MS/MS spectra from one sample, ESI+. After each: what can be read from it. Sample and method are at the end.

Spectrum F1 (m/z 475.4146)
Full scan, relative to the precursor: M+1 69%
strong (>30%): 107.049 [C7H7O+] 149.059 [C9H9O2+]
medium (5-30%): 75.094 95.010 127.050 130.120 163.112 [C11H15O+] 218.041
Annotation: Ion formula C31H55O3+; adduct and structure open. Estimated probability 1.00. Retention 14.8 min. CE 35.

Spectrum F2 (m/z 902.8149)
strong (>30%): 603.534 [C39H71O4+]
medium (5-30%): 601.520 [C39H69O4+]
weak (<5%): 95.085 112.991 133.085 199.077 254.122 260.005 294.348 301.990 302.218 346.428 402.777 416.299 604.538 605.551 702.445 806.656
Annotation: Ion formula probably C57H108NO6+. Retention 14.4 min. CE 35.

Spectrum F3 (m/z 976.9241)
strong (>30%): 158.086 169.871 175.928 227.919 282.752 301.090 350.207 456.886 593.549 [C38H73O4+] 661.613 [C43H81O4+] 663.882 689.642 [C45H85O4+] 703.659 [C46H87O4+] 714.146 766.035 780.292 857.025 935.929
Annotation: Level 3: TG 59:1 | C62H118O6 | [M+NH4]+. Sum composition; the individual chains are not resolved. Retention 14.8 min. CE 35.

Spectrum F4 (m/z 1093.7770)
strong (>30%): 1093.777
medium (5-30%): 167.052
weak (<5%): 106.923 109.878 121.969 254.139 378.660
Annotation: Unknown. Retention 14.0 min. CE 35.

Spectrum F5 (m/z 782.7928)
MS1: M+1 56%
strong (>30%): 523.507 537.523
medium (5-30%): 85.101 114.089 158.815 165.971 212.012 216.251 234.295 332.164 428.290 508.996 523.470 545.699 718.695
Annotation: No confident match or formula. Retention 14.2 min. CE 35.

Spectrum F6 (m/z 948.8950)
strong (>30%): 133.086 177.112 341.340 [C22H45O2+] 577.517 [C37H69O4+] 649.611 [C42H81O4+] 675.626 [C44H83O4+] 677.643 [C44H85O4+] 931.693
medium (5-30%): 95.085 [C7H11+] 97.101 [C7H13+] 117.091 [C6H13O2+] 387.451 549.486 [C35H65O4+] 563.502 [C36H67O4+] 591.538 703.655 [C46H87O4+] 886.880 936.331
Annotation: Ion formula probably C60H118NO6+. Retention 14.5 min. CE 35.

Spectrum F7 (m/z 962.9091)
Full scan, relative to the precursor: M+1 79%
strong (>30%): 577.518 [C37H69O4+] 663.627 [C43H83O4+] 689.643 [C45H85O4+]
medium (5-30%): 109.101 [C8H13+] 109.105 119.866 125.901 160.205 173.044 [C7H9O5+] 263.016 374.822 605.551 [C39H73O4+] 691.654 704.971 756.150 821.443 925.482 954.451
Annotation: triacylglycerol; TG 58:1; C61H116O6; [M+NH4]+. Retention 14.8 min. CE 35.

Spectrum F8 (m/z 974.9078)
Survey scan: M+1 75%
strong (>30%): 603.534 [C39H71O4+] 675.628 [C44H83O4+]
medium (5-30%): 103.015 106.018 113.874 125.137 150.982 170.875 195.036 195.802 217.902 219.893 296.282 477.827 577.517 [C37H69O4+] 701.643 [C46H85O4+]
Annotation: Level 3: TG 59:2 | C62H116O6 | [M+NH4]+. Retention 14.5 min. CE 35.

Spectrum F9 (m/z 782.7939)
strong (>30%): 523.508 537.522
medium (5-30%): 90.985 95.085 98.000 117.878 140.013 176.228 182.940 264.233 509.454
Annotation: Unassigned. Retention 14.1 min. CE 35.

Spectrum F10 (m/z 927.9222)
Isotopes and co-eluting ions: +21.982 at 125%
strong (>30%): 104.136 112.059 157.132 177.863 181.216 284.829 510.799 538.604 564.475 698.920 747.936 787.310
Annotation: Unassigned. Retention 14.3 min. CE 35.

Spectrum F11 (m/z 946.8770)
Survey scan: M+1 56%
strong (>30%): 577.518 [C37H69O4+] 647.596 [C42H79O4+] 673.612 [C44H81O4+]
medium (5-30%): 95.085 [C7H11+] 211.103 265.252 [C18H33O+] 354.284 561.487 [C36H65O4+] 563.503 [C36H67O4+] 589.517 [C38H69O4+] 603.532 [C39H71O4+] 605.548 [C39H73O4+] 659.595 [C43H79O4+] 675.627 [C44H83O4+] 687.628 [C45H83O4+] 742.424 892.386 946.874 [precursor]
Annotation: triacylglycerol; TG 57:2; C60H112O6; [M+NH4]+. Retention 14.0 min. CE 35.

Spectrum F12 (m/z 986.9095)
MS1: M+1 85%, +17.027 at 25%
strong (>30%): 603.533 [C39H71O4+] 687.627 [C45H83O4+]
medium (5-30%): 102.849 118.926 135.116 [C10H15+] 140.996 153.184 164.067 249.910 340.910 422.823 600.127 603.131 715.657 [C47H87O4+]
weak (<5%): 101.967
Annotation: triacylglycerol; TG 60:3; C63H116O6; [M+NH4]+. Retention 14.2 min. CE 35.

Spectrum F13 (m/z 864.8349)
strong (>30%): 133.086 563.536 [C37H71O3+] 565.555 [C37H73O3+] 591.570 [C39H75O3+] 593.550 [C38H73O4+]
medium (5-30%): 111.117 [C8H15+] 144.060 149.122 177.111 219.060 489.403 572.663 577.516 723.925 777.140
Annotation: Ion formula probably C55H110NO5+. Retention 14.2 min. CE 35.

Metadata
Organism or sample type: Homo sapiens
Mass spectrometer: Obitrap ID-X Tribrid
This injection: method: reversed-phase C18, positive ESI, lipidomics; decomposition stage: Skeletonised; material: tibial bone; clinical group: deceased body donor; time: 219 days post-mortem
Title: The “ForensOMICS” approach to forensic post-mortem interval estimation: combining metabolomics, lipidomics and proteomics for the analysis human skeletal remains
